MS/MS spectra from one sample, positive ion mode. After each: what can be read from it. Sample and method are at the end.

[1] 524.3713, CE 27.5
86.0966 (rel. int. 83) "C5H12N+"; 91.9527 (rel. int. 168); 104.1074 (rel. int. 661) "C5H14NO+"; 184.0740 (rel. int. 1000) "C5H15NO4P+"; 223.9940 (rel. int. 28); 279.2401 (rel. int. 31); 506.3643 (rel. int. 57) "C26H53NO6P+ (H2O lost)"; 524.3716 (rel. int. 84) "precursor"
Call: LPC 18:0, C26H54NO7P, [M+H]+; lysophosphatidylcholine by its class-specific fragments. The spectrum gives chain length, not branching or attachment site. Elutes at 6.0 min.

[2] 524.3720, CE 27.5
50.0012 (rel. int. 31); 50.0643 (rel. int. 35); 60.0813 (rel. int. 34); 86.0965 (rel. int. 63) "C5H12N+"; 91.9518 (rel. int. 132); 102.8796 (rel. int. 44); 104.1074 (rel. int. 542) "C5H14NO+"; 159.0953 (rel. int. 43); 172.8748 (rel. int. 42); 184.0740 (rel. int. 1000) "C5H15NO4P+"; 195.0793 (rel. int. 38); 266.1230 (rel. int. 45); 302.0528 (rel. int. 55); 368.7863 (rel. int. 51); 416.4873 (rel. int. 51); 506.3653 (rel. int. 60) "C26H53NO6P+ (H2O lost)"; 507.0943 (rel. int. 47); 524.3716 (rel. int. 114) "precursor"
Call: Lipid: LPC 18:0 (C26H54NO7P, [M+H]+). The spectrum gives chain length, not branching or attachment site. Elutes at 6.3 min.

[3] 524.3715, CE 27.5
86.0968 (rel. int. 74) "C5H12N+"; 91.9490 (rel. int. 65); 91.9536 (rel. int. 71); 104.1074 (rel. int. 582) "C5H14NO+"; 125.0394 (rel. int. 45); 184.0740 (rel. int. 1000) "C5H15NO4P+"; 253.9703 (rel. int. 48); 301.1829 (rel. int. 46); 399.1140 (rel. int. 51); 412.9642 (rel. int. 70); 448.9596 (rel. int. 64); 495.8462 (rel. int. 49); 506.3623 (rel. int. 80) "C26H53NO6P+ (H2O lost)"; 524.3742 (rel. int. 72) "precursor"
Call: Lipid: LPC 18:0 (C26H54NO7P, [M+H]+). The spectrum gives chain length, not branching or attachment site. Elutes at 6.7 min.

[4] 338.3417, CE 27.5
57.0704 (rel. int. 409) "C4H9+"; 69.0701 (rel. int. 282) "C5H9+"; 71.0858 (rel. int. 324) "C5H11+"; 81.0702 (rel. int. 249) "C6H9+"; 83.0857 (rel. int. 473) "C6H11+"; 85.1015 (rel. int. 242) "C6H13+"; 91.9488 (rel. int. 168); 95.0859 (rel. int. 250) "C7H11+"; 97.1015 (rel. int. 662) "C7H13+"; 100.0761 (rel. int. 225) "C5H10NO+"; 109.1015 (rel. int. 266) "C8H13+"; 111.0813 (rel. int. 174) "C7H11O+"; 111.1174 (rel. int. 220) "C8H15+"; 114.0921 (rel. int. 161) "C6H12NO+"; 121.1016 (rel. int. 308) "C9H13+"; 123.1168 (rel. int. 205) "C9H15+"; 135.1176 (rel. int. 295) "C10H15+"; 149.1329 (rel. int. 209) "C11H17+"; 177.1647 (rel. int. 172) "C13H21+"; 303.3064 (rel. int. 366) "C22H39+ (H2O + NH3 lost)"; 321.3160 (rel. int. 318) "C22H41O+ (NH3 lost)"; 338.3425 (rel. int. 1000) "precursor"
Call: C22H43NO, seen as [M+H]+: FA 22:1 amide. Double-bond position and branching are not determined. Compound class: fatty acid amide. Elutes at 6.1 min.

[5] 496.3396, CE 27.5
70.0057 (rel. int. 34); 91.9483 (rel. int. 100); 91.9544 (rel. int. 85); 104.1073 (rel. int. 603) "C5H14NO+"; 184.0740 (rel. int. 1000) "C5H15NO4P+"; 190.1446 (rel. int. 46) "C9H20NO3+"; 250.8184 (rel. int. 42); 319.1815 (rel. int. 46); 398.6771 (rel. int. 44)
Call: LPC 16:0, C24H50NO7P, [M+H]+; lysophosphatidylcholine by its class-specific fragments. Elutes at 5.9 min.

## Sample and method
Organism or sample type: Mus musculus
MS platform: Thermo Q Exactive Orbitrap
Material: blood plasma
Treatment: vehicle
Medium: control diet
Sample metadata: diet: ctrl; chromatography: Reversed phase; Thermo Acclaim C30 (150 x 2.1mm,3um); sample source: Plasma
Title: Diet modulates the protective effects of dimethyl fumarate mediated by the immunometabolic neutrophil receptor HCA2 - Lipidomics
